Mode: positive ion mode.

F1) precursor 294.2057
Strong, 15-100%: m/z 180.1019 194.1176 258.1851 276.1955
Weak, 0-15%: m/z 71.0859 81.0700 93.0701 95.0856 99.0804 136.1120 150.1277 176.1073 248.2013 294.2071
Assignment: Composition C17H28NO3+; not identified further. (p = 0.99). RT = 372 s.
Fragment ions: 71.0859: C5H11+ | 81.0700: C6H9+ | 93.0701: C7H9+ | 95.0856: C7H11+ (loss of C10H17NO3) | 99.0804: C6H11O+ (loss of C11H17NO2) | 136.1120: C9H14N+ (loss of C8H14O3) | 150.1277: C10H16N+ (loss of C7H12O3) | 176.1073: C11H14NO+ (loss of C6H14O2) | 180.1019: C10H14NO2+ (loss of C7H14O) | 194.1176: C11H16NO2+ (loss of C6H12O) | 248.2013: C16H26NO+ (loss of CH2O2) | 258.1851: C17H24NO+ (loss of 2 H2O) | 276.1955: C17H26NO2+ (loss of H2O) | 294.2071: C17H28NO3+ precursor

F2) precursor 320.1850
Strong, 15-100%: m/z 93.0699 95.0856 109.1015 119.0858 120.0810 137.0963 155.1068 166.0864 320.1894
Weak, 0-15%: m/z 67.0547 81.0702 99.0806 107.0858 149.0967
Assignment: Composition C18H26NO4+; not identified further. (p = 0.99). RT = 294 s.
Fragment ions: 67.0547: C5H7+ | 81.0702: C6H9+ | 93.0699: C7H9+ | 95.0856: C7H11+ | 99.0806: C6H11O+ | 107.0858: C8H11+ | 109.1015: C8H13+ | 119.0858: C9H11+ | 120.0810: C8H10N+ | 137.0963: C9H13O+ (loss of C9H13NO3) | 149.0967: C10H13O+ (loss of C8H13NO3) | 155.1068: C9H15O2+ (loss of C9H11NO2) | 166.0864: C9H12NO2+ (loss of C9H14O2) | 320.1894: C18H26NO4+ precursor

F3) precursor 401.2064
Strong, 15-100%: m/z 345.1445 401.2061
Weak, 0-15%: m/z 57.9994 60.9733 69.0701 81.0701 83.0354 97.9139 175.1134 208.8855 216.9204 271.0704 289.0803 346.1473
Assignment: Unknown. RT = 368 s

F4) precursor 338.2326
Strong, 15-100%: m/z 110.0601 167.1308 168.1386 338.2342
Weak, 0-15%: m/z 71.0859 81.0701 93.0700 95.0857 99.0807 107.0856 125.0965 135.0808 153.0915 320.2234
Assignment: Composition C19H32NO4+; not identified further. (p = 0.98). RT = 298 s.
Fragment ions: 71.0859: C5H11+ | 81.0701: C6H9+ | 93.0700: C7H9+ | 95.0857: C7H11+ | 99.0807: C6H11O+ | 107.0856: C8H11+ | 110.0601: C6H8NO+ | 153.0915: C9H13O2+ (loss of C10H19NO2) | 168.1386: C10H18NO+ (loss of C9H14O3) | 320.2234: C19H30NO3+ (loss of H2O) | 338.2342: C19H32NO4+ precursor

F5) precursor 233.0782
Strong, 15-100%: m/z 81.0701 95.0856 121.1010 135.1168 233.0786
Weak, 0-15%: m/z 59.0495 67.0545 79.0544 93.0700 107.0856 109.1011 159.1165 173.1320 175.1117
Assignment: Ion C11H14NaO4+, likely [M+Na]+ of C11H14O4; structure open. (p = 0.92). RT = 364 s.
Fragment ions: 59.0495: C3H7O+ (loss of C8H7NaO3) | 67.0545: C5H7+ (loss of C6H7NaO4) | 79.0544: C6H7+ (loss of C5H7NaO4) | 81.0701: C6H9+ (loss of C5H5NaO4) | 93.0700: C7H9+ (loss of C4H5NaO4) | 95.0856: C7H11+ (loss of C4H3NaO4) | 107.0856: C8H11+ (loss of C3H3NaO4) | 109.1011: C8H13+ (loss of C3HNaO4) | 233.0786: C11H14NaO4+ precursor

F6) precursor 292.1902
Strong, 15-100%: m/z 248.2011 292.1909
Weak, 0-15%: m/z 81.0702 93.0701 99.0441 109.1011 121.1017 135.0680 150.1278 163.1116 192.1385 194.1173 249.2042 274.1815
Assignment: Ion formula probably C17H26NO3+. (p = 0.77). RT = 334 s.
Fragment ions: 81.0702: C6H9+ | 93.0701: C7H9+ (loss of C10H17NO3) | 99.0441: C5H7O2+ (loss of C12H19NO) | 109.1011: C8H13+ (loss of C9H13NO3) | 150.1278: C10H16N+ (loss of C7H10O3) | 163.1116: C11H15O+ (loss of C6H11NO2) | 192.1385: C12H18NO+ (loss of C5H8O2) | 194.1173: C11H16NO2+ (loss of C6H10O) | 248.2011: C16H26NO+ (loss of CO2) | 292.1909: C17H26NO3+ precursor

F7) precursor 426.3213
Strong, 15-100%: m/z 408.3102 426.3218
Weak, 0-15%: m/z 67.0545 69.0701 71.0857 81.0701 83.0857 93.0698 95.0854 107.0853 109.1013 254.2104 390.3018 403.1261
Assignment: Composition C24H44NO5+; not identified further. (p = 0.97). RT = 370 s.
Fragment ions: 67.0545: C5H7+ | 69.0701: C5H9+ | 71.0857: C5H11+ | 81.0701: C6H9+ | 83.0857: C6H11+ | 93.0698: C7H9+ | 95.0854: C7H11+ | 107.0853: C8H11+ | 109.1013: C8H13+ | 390.3018: C24H40NO3+ (loss of 2 H2O) | 408.3102: C24H42NO4+ (loss of H2O) | 426.3218: C24H44NO5+ precursor

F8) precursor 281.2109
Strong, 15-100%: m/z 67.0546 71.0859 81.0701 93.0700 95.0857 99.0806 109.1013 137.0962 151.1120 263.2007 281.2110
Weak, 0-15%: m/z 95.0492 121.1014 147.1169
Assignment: Ion C17H29O3+, likely [M+H]+ of C17H28O3; structure open. (p = 0.90). RT = 340 s.
Fragment ions: 67.0546: C5H7+ | 71.0859: C5H11+ | 81.0701: C6H9+ | 93.0700: C7H9+ (loss of C10H20O3) | 95.0492: C6H7O+ (loss of C11H22O2) | 95.0857: C7H11+ (loss of C10H18O3) | 99.0806: C6H11O+ (loss of C11H18O2) | 109.1013: C8H13+ (loss of C9H16O3) | 137.0962: C9H13O+ (loss of C8H16O2) | 147.1169: C11H15+ (loss of C6H14O3) | 151.1120: C10H15O+ (loss of C7H14O2) | 263.2007: C17H27O2+ (loss of H2O) | 281.2110: C17H29O3+ precursor
Ranked candidates for C17H28O3 [M+H]+: 5-Pentyl-2-furanoctanoic acid, CCCCCc1ccc(CCCCCCCC(=O)O)o1 (0.34) | other (0.66)

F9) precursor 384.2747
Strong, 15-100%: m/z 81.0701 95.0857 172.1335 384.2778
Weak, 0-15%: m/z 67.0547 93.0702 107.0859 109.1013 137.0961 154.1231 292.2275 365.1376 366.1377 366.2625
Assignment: No annotation. RT = 341 s

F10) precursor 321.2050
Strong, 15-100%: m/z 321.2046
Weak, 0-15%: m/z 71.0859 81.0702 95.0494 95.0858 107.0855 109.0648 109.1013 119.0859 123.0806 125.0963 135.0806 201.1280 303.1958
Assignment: Ion C19H29O4+, likely [M+H]+ of C19H28O4; structure open. (p = 0.84). RT = 292 s.
Fragment ions: 71.0859: C5H11+ | 81.0702: C6H9+ | 95.0494: C6H7O+ | 95.0858: C7H11+ | 107.0855: C8H11+ | 109.0648: C7H9O+ | 109.1013: C8H13+ | 119.0859: C9H11+ | 201.1280: C14H17O+ (loss of C5H12O3) | 303.1958: C19H27O3+ (loss of H2O) | 321.2046: C19H29O4+ precursor

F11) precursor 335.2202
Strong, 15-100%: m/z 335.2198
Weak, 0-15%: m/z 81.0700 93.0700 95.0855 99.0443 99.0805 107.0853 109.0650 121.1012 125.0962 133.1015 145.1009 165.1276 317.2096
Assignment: No confident match or formula. RT = 314 s

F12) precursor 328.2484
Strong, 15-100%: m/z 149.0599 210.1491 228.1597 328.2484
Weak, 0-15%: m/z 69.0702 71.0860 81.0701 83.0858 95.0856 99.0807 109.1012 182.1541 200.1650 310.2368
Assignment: Composition C18H34NO4+; not identified further. (p = 0.99). RT = 296 s.
Fragment ions: 69.0702: C5H9+ | 71.0860: C5H11+ | 81.0701: C6H9+ | 83.0858: C6H11+ | 95.0856: C7H11+ | 99.0807: C6H11O+ | 109.1012: C8H13+ | 149.0599: C9H9O2+ (loss of C9H25NO2) | 182.1541: C11H20NO+ (loss of C7H14O3) | 200.1650: C11H22NO2+ (loss of C7H12O2) | 210.1491: C12H20NO2+ (loss of C6H14O2) | 228.1597: C12H22NO3+ (loss of C6H12O) | 310.2368: C18H32NO3+ (loss of H2O) | 328.2484: C18H34NO4+ precursor

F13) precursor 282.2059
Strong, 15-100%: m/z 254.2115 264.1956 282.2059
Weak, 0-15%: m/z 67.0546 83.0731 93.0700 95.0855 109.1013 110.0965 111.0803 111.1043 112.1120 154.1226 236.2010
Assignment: Composition C16H28NO3+; not identified further. (p = 1.00). RT = 316 s.
Fragment ions: 67.0546: C5H7+ | 93.0700: C7H9+ (loss of C9H19NO3) | 95.0855: C7H11+ (loss of C9H17NO3) | 109.1013: C8H13+ (loss of C8H15NO3) | 110.0965: C7H12N+ (loss of C9H16O3) | 111.0803: C7H11O+ (loss of C9H17NO2) | 112.1120: C7H14N+ (loss of C9H14O3) | 154.1226: C9H16NO+ (loss of C7H12O2) | 236.2010: C15H26NO+ (loss of CH2O2) | 254.2115: C15H28NO2+ (loss of CO) | 264.1956: C16H26NO2+ (loss of H2O) | 282.2059: C16H28NO3+ precursor

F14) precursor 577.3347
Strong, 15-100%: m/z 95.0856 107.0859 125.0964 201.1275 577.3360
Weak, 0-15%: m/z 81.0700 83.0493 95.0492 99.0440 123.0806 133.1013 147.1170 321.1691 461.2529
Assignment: Composition C32H49O9+; not identified further. (p = 0.98). RT = 291 s.
Fragment ions: 81.0700: C6H9+ | 83.0493: C5H7O+ | 95.0492: C6H7O+ | 95.0856: C7H11+ | 99.0440: C5H7O2+ | 107.0859: C8H11+ | 133.1013: C10H13+ | 147.1170: C11H15+ | 201.1275: C14H17O+ | 321.1691: C18H25O5+ | 461.2529: C26H37O7+ (loss of C6H12O2) | 577.3360: C32H49O9+ precursor

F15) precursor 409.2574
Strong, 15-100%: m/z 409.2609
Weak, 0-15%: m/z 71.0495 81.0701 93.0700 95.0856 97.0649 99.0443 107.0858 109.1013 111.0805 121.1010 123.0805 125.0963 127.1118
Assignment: Composition C23H37O6+; not identified further. This ion alone may not settle the call. (p = 0.92). RT = 308 s.
Fragment ions: 71.0495: C4H7O+ | 81.0701: C6H9+ | 93.0700: C7H9+ | 95.0856: C7H11+ | 97.0649: C6H9O+ | 99.0443: C5H7O2+ | 107.0858: C8H11+ | 109.1013: C8H13+ | 111.0805: C7H11O+ | 127.1118: C8H15O+ | 409.2609: C23H37O6+ precursor

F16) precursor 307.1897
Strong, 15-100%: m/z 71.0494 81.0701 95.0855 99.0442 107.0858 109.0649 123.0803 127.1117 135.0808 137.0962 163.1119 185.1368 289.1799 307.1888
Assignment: Composition C18H27O4+; not identified further. (p = 0.97). RT = 299 s.
Fragment ions: 71.0494: C4H7O+ | 81.0701: C6H9+ | 95.0855: C7H11+ | 99.0442: C5H7O2+ | 107.0858: C8H11+ | 109.0649: C7H9O+ (loss of C11H18O3) | 127.1117: C8H15O+ (loss of C10H12O3) | 137.0962: C9H13O+ (loss of C9H14O3) | 163.1119: C11H15O+ (loss of C7H12O3) | 289.1799: C18H25O3+ (loss of H2O) | 307.1888: C18H27O4+ precursor

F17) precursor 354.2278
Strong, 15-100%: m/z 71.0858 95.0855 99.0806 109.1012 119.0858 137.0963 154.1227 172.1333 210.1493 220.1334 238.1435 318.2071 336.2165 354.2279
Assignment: Ion formula probably C19H32NO5+. (p = 0.79). RT = 328 s.
Fragment ions: 71.0858: C5H11+ | 95.0855: C7H11+ | 99.0806: C6H11O+ | 109.1012: C8H13+ | 119.0858: C9H11+ | 137.0963: C9H13O+ | 154.1227: C9H16NO+ | 172.1333: C9H18NO2+ (loss of C10H14O3) | 210.1493: C12H20NO2+ (loss of C7H12O3) | 220.1334: C13H18NO2+ (loss of C6H14O3) | 238.1435: C13H20NO3+ (loss of C6H12O2) | 318.2071: C19H28NO3+ (loss of 2 H2O) | 336.2165: C19H30NO4+ (loss of H2O) | 354.2279: C19H32NO5+ precursor

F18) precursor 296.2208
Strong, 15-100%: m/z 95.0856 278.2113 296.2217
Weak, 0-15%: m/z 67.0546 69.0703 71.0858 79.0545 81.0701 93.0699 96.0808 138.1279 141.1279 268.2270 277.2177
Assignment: Ion formula probably C17H30NO3+. (p = 0.83). RT = 346 s.
Fragment ions: 67.0546: C5H7+ | 69.0703: C5H9+ | 71.0858: C5H11+ | 79.0545: C6H7+ | 81.0701: C6H9+ | 93.0699: C7H9+ | 95.0856: C7H11+ | 96.0808: C6H10N+ | 138.1279: C9H16N+ (loss of C8H14O3) | 141.1279: C9H17O+ (loss of C8H13NO2) | 268.2270: C16H30NO2+ (loss of CO) | 278.2113: C17H28NO2+ (loss of H2O) | 296.2217: C17H30NO3+ precursor

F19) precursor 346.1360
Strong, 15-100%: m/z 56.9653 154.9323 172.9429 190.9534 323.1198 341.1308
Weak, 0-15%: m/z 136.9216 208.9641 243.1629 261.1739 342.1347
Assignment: Unassigned. RT = 343 s

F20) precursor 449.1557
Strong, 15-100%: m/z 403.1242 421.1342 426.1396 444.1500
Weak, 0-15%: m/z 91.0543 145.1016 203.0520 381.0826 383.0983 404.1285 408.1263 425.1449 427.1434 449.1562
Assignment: No confident match or formula. RT = 366 s

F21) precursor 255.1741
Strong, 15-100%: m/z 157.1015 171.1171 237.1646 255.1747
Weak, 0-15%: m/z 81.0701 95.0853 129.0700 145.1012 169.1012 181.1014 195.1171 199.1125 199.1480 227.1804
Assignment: Composition C18H23O+; not identified further. (p = 1.00). RT = 306 s.
Fragment ions: 81.0701: C6H9+ (loss of C12H14O) | 95.0853: C7H11+ (loss of C11H12O) | 129.0700: C10H9+ (loss of C8H14O) | 145.1012: C11H13+ (loss of C7H10O) | 157.1015: C12H13+ (loss of C6H10O) | 169.1012: C13H13+ (loss of C5H10O) | 171.1171: C13H15+ (loss of C5H8O) | 181.1014: C14H13+ (loss of C4H10O) | 195.1171: C15H15+ (loss of C3H8O) | 199.1125: C14H15O+ (loss of C4H8) | 199.1480: C15H19+ (loss of C3H4O) | 227.1804: C17H23+ (loss of CO) | 237.1646: C18H21+ (loss of H2O) | 255.1747: C18H23O+ precursor

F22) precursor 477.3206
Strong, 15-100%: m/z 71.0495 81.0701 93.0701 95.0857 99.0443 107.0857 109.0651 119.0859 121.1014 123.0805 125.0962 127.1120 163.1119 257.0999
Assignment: Composition C28H45O6+; not identified further. (p = 0.95). RT = 324 s.
Fragment ions: 71.0495: C4H7O+ | 81.0701: C6H9+ | 93.0701: C7H9+ | 95.0857: C7H11+ | 99.0443: C5H7O2+ | 107.0857: C8H11+ | 109.0651: C7H9O+ | 119.0859: C9H11+ | 127.1120: C8H15O+ | 163.1119: C11H15O+

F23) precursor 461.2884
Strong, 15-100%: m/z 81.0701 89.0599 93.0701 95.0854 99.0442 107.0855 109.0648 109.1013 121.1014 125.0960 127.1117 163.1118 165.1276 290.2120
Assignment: No confident match or formula. RT = 319 s

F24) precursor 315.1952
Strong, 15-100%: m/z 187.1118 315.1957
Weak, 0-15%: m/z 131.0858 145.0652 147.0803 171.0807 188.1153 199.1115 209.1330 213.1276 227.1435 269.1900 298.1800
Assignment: Level 2: 1,4a-dimethyl-9-oxo-7-propan-2-yl-3,4,10,10a-tetrahydro-2H-phenanthrene-1-carboxylic acid | C20H26O3 | [M+H]+ | CC(C)c1ccc2c(c1)C(=O)CC1C(C)(C(=O)O)CCCC21C. (Lipids and lipid-like molecules / Prenol lipids). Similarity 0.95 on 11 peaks. RT = 364 s.
Fragment ions: 131.0858: C10H11+ (loss of C10H16O3) | 145.0652: C10H9O+ (loss of C10H18O2) | 147.0803: C10H11O+ (loss of C10H16O2) | 171.0807: C12H11O+ (loss of C8H16O2) | 187.1118: C13H15O+ (loss of C7H12O2) | 199.1115: C14H15O+ (loss of C6H12O2) | 209.1330: C16H17+ (loss of C4H10O3) | 213.1276: C15H17O+ (loss of C5H10O2) | 227.1435: C16H19O+ (loss of C4H8O2) | 269.1900: C19H25O+ (loss of CH2O2) | 315.1957: C20H27O3+ precursor

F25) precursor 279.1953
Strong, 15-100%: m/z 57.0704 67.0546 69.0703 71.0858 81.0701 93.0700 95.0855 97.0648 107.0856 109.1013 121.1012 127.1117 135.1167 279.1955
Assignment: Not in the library, but it fragments like FA 18:3;O offset by -16.0313 = -CH4. Formula C17H26O3, [M+H]+. The scaffold is a hypothesis. RT = 317 s.
Fragment ions: 57.0704: C4H9+ | 67.0546: C5H7+ | 69.0703: C5H9+ | 71.0858: C5H11+ | 81.0701: C6H9+ (loss of C11H18O3) | 93.0700: C7H9+ (loss of C10H18O3) | 95.0855: C7H11+ (loss of C10H16O3) | 97.0648: C6H9O+ (loss of C11H18O2) | 107.0856: C8H11+ (loss of C9H16O3) | 109.1013: C8H13+ (loss of C9H14O3) | 135.1167: C10H15+ (loss of C7H12O3) | 279.1955: C17H27O3+ precursor

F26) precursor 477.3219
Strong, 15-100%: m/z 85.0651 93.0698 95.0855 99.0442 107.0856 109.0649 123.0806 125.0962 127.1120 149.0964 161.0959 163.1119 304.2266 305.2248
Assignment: Composition C28H45O6+; not identified further. (p = 0.95). RT = 293 s.
Fragment ions: 85.0651: C5H9O+ | 93.0698: C7H9+ | 95.0855: C7H11+ | 99.0442: C5H7O2+ | 107.0856: C8H11+ | 109.0649: C7H9O+ | 127.1120: C8H15O+ | 149.0964: C10H13O+ | 161.0959: C11H13O+ | 163.1119: C11H15O+

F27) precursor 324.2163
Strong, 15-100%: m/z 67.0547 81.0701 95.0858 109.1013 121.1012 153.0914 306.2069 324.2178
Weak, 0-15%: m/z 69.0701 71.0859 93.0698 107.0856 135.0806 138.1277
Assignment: Composition C18H30NO4+; not identified further. (p = 0.99). RT = 323 s.
Fragment ions: 67.0547: C5H7+ | 69.0701: C5H9+ | 71.0859: C5H11+ | 81.0701: C6H9+ | 93.0698: C7H9+ | 95.0858: C7H11+ | 107.0856: C8H11+ | 109.1013: C8H13+ | 138.1277: C9H16N+ (loss of C9H14O4) | 153.0914: C9H13O2+ (loss of C9H17NO2) | 306.2069: C18H28NO3+ (loss of H2O) | 324.2178: C18H30NO4+ precursor

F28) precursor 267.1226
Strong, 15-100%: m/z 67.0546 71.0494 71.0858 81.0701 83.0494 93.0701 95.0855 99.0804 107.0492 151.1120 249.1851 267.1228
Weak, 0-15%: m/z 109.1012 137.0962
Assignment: Composition C14H19O5+; not identified further. (p = 0.99). RT = 320 s.
Fragment ions: 67.0546: C5H7+ | 71.0494: C4H7O+ (loss of C10H12O4) | 71.0858: C5H11+ (loss of C9H8O5) | 81.0701: C6H9+ (loss of C8H10O5) | 83.0494: C5H7O+ (loss of C9H12O4) | 93.0701: C7H9+ (loss of C7H10O5) | 95.0855: C7H11+ (loss of C7H8O5) | 99.0804: C6H11O+ (loss of C8H8O4) | 107.0492: C7H7O+ (loss of C7H12O4) | 109.1012: C8H13+ (loss of C6H6O5) | 137.0962: C9H13O+ (loss of C5H6O4) | 151.1120: C10H15O+ (loss of C4H4O4) | 267.1228: C14H19O5+ precursor

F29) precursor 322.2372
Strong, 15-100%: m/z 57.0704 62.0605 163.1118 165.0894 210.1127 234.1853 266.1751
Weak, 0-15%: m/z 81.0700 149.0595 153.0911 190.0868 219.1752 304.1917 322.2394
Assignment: Ion C19H32NO3+, likely [M+H]+ of C19H31NO3; structure open. (p = 0.94). RT = 304 s.
Fragment ions: 57.0704: C4H9+ | 62.0605: C2H8NO+ | 81.0700: C6H9+ | 149.0595: C9H9O2+ (loss of C10H23NO) | 153.0911: C9H13O2+ (loss of C10H19NO) | 163.1118: C11H15O+ (loss of C8H17NO2) | 210.1127: C11H16NO3+ (loss of C8H16) | 219.1752: C15H23O+ (loss of C4H9NO2) | 234.1853: C15H24NO+ (loss of C4H8O2) | 266.1751: C15H24NO3+ (loss of C4H8) | 322.2394: C19H32NO3+ precursor
Ranked candidates for C19H31NO3 [M+H]+: CC(C)(C)c1cc(CCC(=O)NCCO)cc(C(C)(C)C)c1O (0.40) | CC(C)(C)c1cc(CCC(=O)OCCN)cc(C(C)(C)C)c1O (in silico) (0.05) | other (0.55)

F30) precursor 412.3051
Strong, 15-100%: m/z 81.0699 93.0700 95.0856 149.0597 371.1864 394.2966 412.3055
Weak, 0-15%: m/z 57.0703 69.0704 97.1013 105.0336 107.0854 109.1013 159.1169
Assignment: Composition C23H42NO5+; not identified further. (p = 0.96). RT = 354 s.
Fragment ions: 57.0703: C4H9+ | 69.0704: C5H9+ | 81.0699: C6H9+ | 93.0700: C7H9+ | 95.0856: C7H11+ | 97.1013: C7H13+ | 105.0336: C7H5O+ | 107.0854: C8H11+ | 109.1013: C8H13+ | 149.0597: C9H9O2+ | 159.1169: C12H15+ | 394.2966: C23H40NO4+ (loss of H2O) | 412.3055: C23H42NO5+ precursor

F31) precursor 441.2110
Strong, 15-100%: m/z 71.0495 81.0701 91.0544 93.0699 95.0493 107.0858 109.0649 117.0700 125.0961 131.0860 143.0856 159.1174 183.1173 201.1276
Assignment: Ion C22H33O9+, likely [M+H]+ of C22H32O9; structure open. (p = 0.84). RT = 284 s.
Fragment ions: 71.0495: C4H7O+ | 81.0701: C6H9+ | 91.0544: C7H7+ | 93.0699: C7H9+ | 95.0493: C6H7O+ | 107.0858: C8H11+ | 109.0649: C7H9O+ | 117.0700: C9H9+ | 131.0860: C10H11+ | 143.0856: C11H11+ | 159.1174: C12H15+ | 183.1173: C14H15+ | 201.1276: C14H17O+

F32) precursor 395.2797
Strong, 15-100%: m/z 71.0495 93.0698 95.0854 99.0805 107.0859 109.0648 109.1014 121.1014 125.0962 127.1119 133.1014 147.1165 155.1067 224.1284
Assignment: Composition C23H39O5+; not identified further. (p = 0.98). RT = 287 s.
Fragment ions: 71.0495: C4H7O+ | 93.0698: C7H9+ | 95.0854: C7H11+ | 99.0805: C6H11O+ | 107.0859: C8H11+ | 109.0648: C7H9O+ | 109.1014: C8H13+ | 127.1119: C8H15O+ | 133.1014: C10H13+ | 147.1165: C11H15+ | 155.1067: C9H15O2+

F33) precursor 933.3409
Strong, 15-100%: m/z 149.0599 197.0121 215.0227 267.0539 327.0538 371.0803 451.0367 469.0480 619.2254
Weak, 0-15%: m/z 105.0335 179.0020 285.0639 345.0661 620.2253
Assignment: No confident match or formula. RT = 350 s

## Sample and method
MS platform: Q Exactive
Sample metadata: method: C18 RP-UHPLC Q Exactive positive; run type: blank
Title: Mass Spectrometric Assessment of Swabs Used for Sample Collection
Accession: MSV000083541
